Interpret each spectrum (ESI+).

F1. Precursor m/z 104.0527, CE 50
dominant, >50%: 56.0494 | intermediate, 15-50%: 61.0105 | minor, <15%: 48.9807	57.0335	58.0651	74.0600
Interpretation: Ion formula C4H10NS+; adduct and structure open. Possibly formed in the source. RT 946 s.
Fragment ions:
56.0494 C3H6N+ (CH4S lost)
58.0651 C3H8N+ (CH2S lost)
61.0105 C2H5S+ (C2H5N lost)

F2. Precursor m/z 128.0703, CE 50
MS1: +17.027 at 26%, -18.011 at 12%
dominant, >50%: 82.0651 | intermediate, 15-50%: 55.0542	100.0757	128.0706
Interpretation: Ion formula C6H10NO2+; adduct and structure open. RT 944 s.
Candidates, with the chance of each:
O=C(O)C1=NCCCC1 as [M+H]+: 0.31
Isoguvacine, O=C(O)C1=CCNCC1 as [M+H]+: 0.07
O=C(O)C1CCC(O)CN1 as [M+H-H2O]+: 0.04
4-Methylene-proline, C=C1CNC(C(=O)O)C1 as [M+H]+: 0.04
something else: 0.54
Fragment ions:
55.0542 C4H7+ (C2H3NO2 lost)
82.0651 C5H8N+ (CH2O2 lost)
100.0757 C5H10NO+ (CO lost)
128.0706 precursor

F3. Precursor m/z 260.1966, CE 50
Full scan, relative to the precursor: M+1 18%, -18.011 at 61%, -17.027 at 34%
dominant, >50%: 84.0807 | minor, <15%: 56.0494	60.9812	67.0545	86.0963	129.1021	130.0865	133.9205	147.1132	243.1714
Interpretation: Putatively H-Lys-Leu-OH (C12H25N3O3, [M+H]+): CC(C)CC(NC(=O)C(N)CCCCN)C(=O)O No standard was run, so an isomer is possible. RT 945 s.
Fragment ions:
56.0494 C3H6N+
67.0545 C5H7+ (C7H19N3O3 lost)
84.0807 C5H10N+ (C7H16N2O3 lost)
86.0963 C5H12N+ (C7H14N2O3 lost)
129.1021 C6H13N2O+ (C6H13NO2 lost)
130.0865 C6H12NO2+ (C6H14N2O lost)
147.1132 C6H15N2O2+ (C6H11NO lost)

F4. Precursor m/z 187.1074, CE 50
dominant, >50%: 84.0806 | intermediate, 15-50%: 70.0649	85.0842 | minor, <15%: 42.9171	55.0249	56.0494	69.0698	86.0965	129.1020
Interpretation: Ion formula C8H15N2O3+; adduct and structure open. RT 944 s.
Fragment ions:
56.0494 C3H6N+ (C5H9NO3 lost)
69.0698 C5H9+ (C3H6N2O3 lost)
70.0649 C4H8N+ (C4H7NO3 lost)
84.0806 C5H10N+ (C3H5NO3 lost)
86.0965 C5H12N+ (C3H3NO3 lost)
129.1020 C6H13N2O+ (C2H2O2 lost)

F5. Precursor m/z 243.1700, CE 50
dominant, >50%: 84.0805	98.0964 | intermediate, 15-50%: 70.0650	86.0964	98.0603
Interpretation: Ion formula C12H23N2O3+; adduct and structure open. RT 944 s.
Fragment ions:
70.0650 C4H8N+ (C8H15NO3 lost)
84.0805 C5H10N+ (C7H13NO3 lost)
86.0964 C5H12N+ (C7H11NO3 lost)
98.0603 C5H8NO+ (C7H15NO2 lost)
98.0964 C6H12N+ (C6H11NO3 lost)

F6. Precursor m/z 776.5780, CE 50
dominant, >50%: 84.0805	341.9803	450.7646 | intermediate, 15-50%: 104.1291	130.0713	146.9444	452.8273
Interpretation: No annotation. RT 945 s.

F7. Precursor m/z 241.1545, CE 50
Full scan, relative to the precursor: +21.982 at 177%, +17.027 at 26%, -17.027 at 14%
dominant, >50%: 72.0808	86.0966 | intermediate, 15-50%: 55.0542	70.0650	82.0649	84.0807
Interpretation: Ion formula C12H21N2O3+; adduct and structure open. Class: Carboxylic acids and derivatives. RT 946 s.
Fragment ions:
55.0542 C4H7+ (C8H14N2O3 lost)
70.0650 C4H8N+ (C8H13NO3 lost)
72.0808 C4H10N+ (C8H11NO3 lost)
82.0649 C5H8N+ (C7H13NO3 lost)
84.0807 C5H10N+ (C7H11NO3 lost)
86.0966 C5H12N+ (C7H9NO3 lost)

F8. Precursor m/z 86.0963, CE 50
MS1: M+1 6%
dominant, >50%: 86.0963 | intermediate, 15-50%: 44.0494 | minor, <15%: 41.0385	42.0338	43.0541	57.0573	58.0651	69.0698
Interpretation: Ion formula C5H12N+; adduct and structure open. RT 945 s.
Fragment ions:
41.0385 C3H5+ (C2H7N lost)
43.0541 C3H7+ (C2H5N lost)
44.0494 C2H6N+ (C3H6 lost)
69.0698 C5H9+ (NH3 lost)
86.0963 precursor

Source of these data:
Species: Escherichia coli
MS platform: Thermo Orbitrap Exploris 240
This injection: strain: clinical isolate; time: 2 h; treatment: untreated growth control; material: culture supernatant; sample source: E coli bacteria medium supernatant
Data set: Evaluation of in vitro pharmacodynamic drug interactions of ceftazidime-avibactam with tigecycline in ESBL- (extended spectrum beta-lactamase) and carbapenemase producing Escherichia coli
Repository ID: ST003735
